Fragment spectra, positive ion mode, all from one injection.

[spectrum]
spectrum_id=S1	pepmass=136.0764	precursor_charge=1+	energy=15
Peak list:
118.0639 = 100% C8H8N+ loss of H2O
117.0590 = 46%
120.0823 = 30%
105.0330 = 26% C7H5O+ loss of CH5N
Interpretation: Composition C8H10NO+; not identified further. Observed at 2.3 min.

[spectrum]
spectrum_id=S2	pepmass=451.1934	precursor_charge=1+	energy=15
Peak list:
275.1614 = 100% C15H24NaO3+
332.1176 = 24%
451.1940 = 17% precursor
276.1649 = 15%
412.0749 = 9%
222.0806 = 5%
194.0503 = 4%
Interpretation: Ion C21H32NaO9+, likely [M+Na]+ of C21H32O9; structure open. Observed at 2.8 min.

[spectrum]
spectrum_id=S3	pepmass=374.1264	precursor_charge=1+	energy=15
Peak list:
102.0917 = 100% C5H12NO+
294.1706 = 99% C16H24NO4+ loss of SO3
131.0503 = 48% C9H7O+
103.0549 = 45% C8H7+
193.0878 = 32% C8H17O3S+
295.1701 = 32%
123.0451 = 24% C7H7O2+
149.0602 = 23% C9H9O2+
119.0862 = 19% C9H11+
150.0653 = 16%
184.1336 = 15% C10H18NO2+
194.0956 = 13% C14H12N+
145.0672 = 11% C7H13OS+
166.1227 = 10% C10H16NO+
276.1554 = 10%
156.1048 = 9%
163.0063 = 9% C5H7O4S+
235.1678 = 8% C15H23O2+
255.1453 = 7%
289.3007 = 7%
103.0952 = 7%
214.2594 = 7%
236.1635 = 6% C14H22NO2+
220.0747 = 6% C15H10NO+
176.0736 = 6% C7H14NO2S+
100.9934 = 6%
149.1197 = 6%
163.9920 = 6%
189.0902 = 6% C12H13O2+
321.2280 = 6%
110.0621 = 5%
289.1966 = 5%
260.0275 = 5%
260.1113 = 5%
132.0508 = 5%
112.9691 = 5% C4HO2S+
Interpretation: Ion C16H24NO7S+, likely [M+H]+ of C16H23NO7S; structure open. Observed at 2.8 min.
Structure candidates for C16H23NO7S [M+H]+, most likely first: O=C(CCCCc1ccc(O)c(OS(=O)(=O)O)c1)N1CCC(O)CC1 31%; other 69%

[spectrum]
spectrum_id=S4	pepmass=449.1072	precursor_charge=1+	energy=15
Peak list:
273.0762 = 100% C15H13O5+
153.0183 = 99% C7H5O4+
273.1093 = 77%
276.1574 = 28%
119.0503 = 24% C8H7O+
274.1133 = 23%
200.0402 = 19%
275.1596 = 17%
147.0437 = 16% C9H7O2+
254.0429 = 13%
171.0111 = 12%
262.8970 = 10%
250.0462 = 9%
275.1270 = 8%
216.7565 = 7%
403.1358 = 7%
171.9946 = 7%
155.0379 = 7%
277.0817 = 7%
117.0015 = 6%
131.0486 = 6% C9H7O+
217.0170 = 6%
274.0872 = 6%
155.0883 = 6%
362.1209 = 6%
276.1675 = 5%
187.0089 = 5% C3H7O9+
198.0233 = 5%
362.9189 = 5%
116.0623 = 5%
140.0647 = 5%
143.0154 = 5%
153.0669 = 5%
190.8518 = 5%
401.0759 = 5%
375.7829 = 5%
Interpretation: Composition C21H21O11+; not identified further. Observed at 3.8 min.

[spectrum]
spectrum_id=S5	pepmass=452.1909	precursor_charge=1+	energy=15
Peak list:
276.1599 = 100% C16H22NO3+
277.1623 = 24%
123.0445 = 15% C7H7O2+
138.0912 = 11% C8H12NO+
154.1230 = 3%
Interpretation: Ion C22H30NO9+, likely [M+H]+ of C22H29NO9; structure open. Observed at 4.8 min.
Structure candidates for C22H29NO9 [M+H]+, most likely first: O=C(O)C1OC(Oc2cc(CCC=CC(=O)N3CCCCC3)ccc2O)C(O)C(O)C1O (in silico) 8%; O=C(O)C1OC(Oc2ccc(CCC=CC(=O)N3CCCCC3)cc2O)C(O)C(O)C1O (in silico) 3%; other 89%

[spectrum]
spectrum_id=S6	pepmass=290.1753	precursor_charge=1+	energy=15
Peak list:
137.0605 = 100% C8H9O2+
290.1754 = 24% precursor
122.0372 = 19%
138.0929 = 19%
138.0644 = 10%
Interpretation: Composition C17H24NO3+; not identified further. Observed at 5.6 min.

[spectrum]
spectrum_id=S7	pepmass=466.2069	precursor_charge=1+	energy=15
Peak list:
290.1753 = 100% C17H24NO3+
137.0604 = 34% C8H9O2+
291.1787 = 23%
138.0919 = 6% C8H12NO+
154.1235 = 3%
Interpretation: Ion C23H32NO9+, likely [M+H]+ of C23H31NO9; structure open. Observed at 5.7 min.
Structure candidates for C23H31NO9 [M+H]+, most likely first: COc1cc(CCC=CC(=O)N2CCCCC2)ccc1OC1OC(C(=O)O)C(O)C(O)C1O (in silico) 19%; other 81%

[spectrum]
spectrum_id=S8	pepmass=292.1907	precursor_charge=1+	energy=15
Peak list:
131.0500 = 100% C9H7O+
168.1382 = 99% C10H18NO+
103.0540 = 66% C8H7+
137.0605 = 57% C8H9O2+
163.0758 = 52% C10H11O2+
292.1884 = 47% precursor
112.0761 = 28% C6H10NO+
274.1829 = 27% C17H24NO2+ loss of H2O
161.0983 = 27%
147.0807 = 26% C10H11O+
207.1045 = 24%
108.0809 = 22% C7H10N+
105.0719 = 21%
132.0531 = 19%
195.0752 = 19%
133.0645 = 17% C9H9O+
145.1026 = 16% C11H13+
173.1283 = 15%
140.1076 = 15% C8H14NO+
169.1354 = 14%
126.0903 = 13% C7H12NO+
163.0422 = 13%
155.8603 = 12%
208.1040 = 12%
204.1227 = 10%
217.1166 = 10%
139.0427 = 10%
121.9937 = 10%
128.1023 = 10%
223.0418 = 9%
205.1007 = 9%
259.0007 = 9%
113.0809 = 9%
207.0990 = 8%
133.0591 = 8%
139.1506 = 8%
Interpretation: Ion C17H26NO3+, likely [M+H]+ of C17H25NO3; structure open. Observed at 6.1 min.
Structure candidates for C17H25NO3 [M+H]+, most likely first: COc1cc(CCCCC(=O)N2CCCCC2)ccc1O (in silico) 23%; other 77%

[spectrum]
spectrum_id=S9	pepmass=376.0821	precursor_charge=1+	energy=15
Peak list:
296.1260 = 100% C16H19NNaO3+ loss of SO3
297.1289 = 15%
211.0366 = 5% C11H8NaO3+
Interpretation: Ion C16H19NNaO6S+, likely [M+Na]+ of C16H19NO6S; structure open. This ion alone may not settle the call. Observed at 6.6 min.

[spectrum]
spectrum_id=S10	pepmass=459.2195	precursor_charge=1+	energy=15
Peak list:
283.1878 = 100% C14H28NaO4+
284.1902 = 16%
459.2209 = 14% precursor
136.8318 = 4%
Interpretation: Ion C20H36NaO10+, likely [M+Na]+ of C20H36O10; structure open. Class: Fatty Acyls. Observed at 6.7 min.

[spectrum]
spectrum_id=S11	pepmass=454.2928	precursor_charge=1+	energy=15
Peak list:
454.2928 = 100% precursor
279.1915 = 5% C15H28NaO3+
417.2606 = 4%
436.2820 = 3% C26H39NNaO3+ loss of H2O
279.1968 = 3% C17H27O3+
280.1948 = 2%
437.2871 = 1%
379.2587 = 1% C24H36NaO2+ loss of C2H5NO2
281.1723 = 1% C14H26NaO4+
380.7341 = 1%
341.2473 = 1%
280.2445 = 1%
413.2634 = 1% C24H38NaO4+ loss of C2H3N
Interpretation: Composition C26H41NNaO4+; not identified further. This ion alone may not settle the call. Observed at 7.0 min.

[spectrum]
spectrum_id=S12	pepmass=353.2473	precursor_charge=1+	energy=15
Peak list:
169.1023 = 100% C13H13+
235.1474 = 90% C18H19+
143.0863 = 76% C11H11+
157.1024 = 66% C12H13+
181.1018 = 55% C14H13+
197.1314 = 53% C15H17+
128.0620 = 51%
155.0852 = 50% C12H11+
170.1079 = 46%
335.2373 = 46% C24H31O+ loss of H2O
297.1870 = 43% C20H25O2+ loss of C4H8
225.1647 = 40% C17H21+
353.2450 = 38% precursor
253.1594 = 35% C18H21O+
183.1188 = 35%
142.0770 = 31%
145.1009 = 31% C11H13+
249.1650 = 30% C19H21+
196.1243 = 29%
141.0698 = 29% C11H9+
129.0689 = 28% C10H9+
209.1309 = 28% C16H17+
194.1067 = 25%
193.1015 = 24% C15H13+
167.0873 = 23%
165.0702 = 23% C13H9+
317.2257 = 22% C24H29+ loss of 2 H2O
210.1390 = 21%
182.1094 = 21%
223.1477 = 20% C17H19+
285.1856 = 18% C19H25O2+ loss of C5H8
131.0854 = 17% C10H11+
185.1307 = 17%
195.1216 = 17%
219.1168 = 16%
198.1324 = 16%
Interpretation: Composition C24H33O2+; not identified further. Observed at 7.1 min.

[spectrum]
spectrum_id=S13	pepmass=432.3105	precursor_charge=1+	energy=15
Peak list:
414.3003 = 100% C26H40NO3+ loss of H2O
339.2678 = 68% C24H35O+ loss of C2H7NO3
321.2582 = 55% C24H33+
415.3052 = 41%
119.0860 = 23% C9H11+
201.1642 = 23% C15H21+
173.1325 = 22% C13H17+
215.1786 = 22% C16H23+
147.1169 = 21% C11H15+
133.1022 = 21% C10H13+
145.1013 = 20% C11H13+
105.0706 = 19% C8H9+
340.2697 = 18%
159.1176 = 16% C12H15+
109.1018 = 16% C8H13+
121.1016 = 15% C9H13+
213.1640 = 15% C16H21+
107.0865 = 15% C8H11+
131.0867 = 14% C10H11+
322.2606 = 13%
243.2125 = 13% C18H27+
225.1637 = 12% C17H21+
211.1462 = 12%
171.1177 = 12% C13H15+
185.1319 = 11% C14H17+
187.1490 = 11% C14H19+
135.1177 = 11% C10H15+
149.1331 = 11% C11H17+
229.1592 = 10% C16H21O+
157.1014 = 9% C12H13+
229.1942 = 9% C17H25+
252.1575 = 8% C14H22NO3+
158.0834 = 8%
161.1341 = 8%
197.1355 = 7%
183.1153 = 7%
Interpretation: Composition C26H42NO4+; not identified further. Observed at 7.2 min.

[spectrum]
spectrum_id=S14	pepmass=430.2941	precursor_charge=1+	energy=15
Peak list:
412.2829 = 100% C26H38NO3+ loss of H2O
319.2421 = 68% C24H31+
337.2528 = 58% C24H33O+ loss of C2H7NO3
147.1197 = 53%
131.0862 = 47% C10H11+
200.1505 = 34%
338.2545 = 33%
185.1317 = 29% C14H17+
255.2101 = 27% C19H27+
337.2589 = 27%
161.1319 = 27% C12H17+
230.1656 = 25%
183.1150 = 25%
267.2156 = 24%
159.1157 = 21% C12H15+
249.1657 = 21%
430.2910 = 21% precursor
213.1635 = 19% C16H21+
263.1742 = 19%
143.0842 = 18% C11H11+
342.0548 = 18%
201.1228 = 16%
281.1901 = 16% C20H25O+
241.1638 = 16%
420.0661 = 16%
179.7802 = 16%
212.1407 = 16%
243.1727 = 16% C17H23O+
163.1507 = 15%
145.0996 = 15%
189.1692 = 15%
314.1317 = 15%
227.1815 = 15% C17H23+
113.1039 = 15%
419.4499 = 15%
217.1575 = 14% C15H21O+
Interpretation: Composition C26H40NO4+; not identified further. Observed at 7.4 min.

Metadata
Mass spectrometer: Waters SYNAPT G2-S
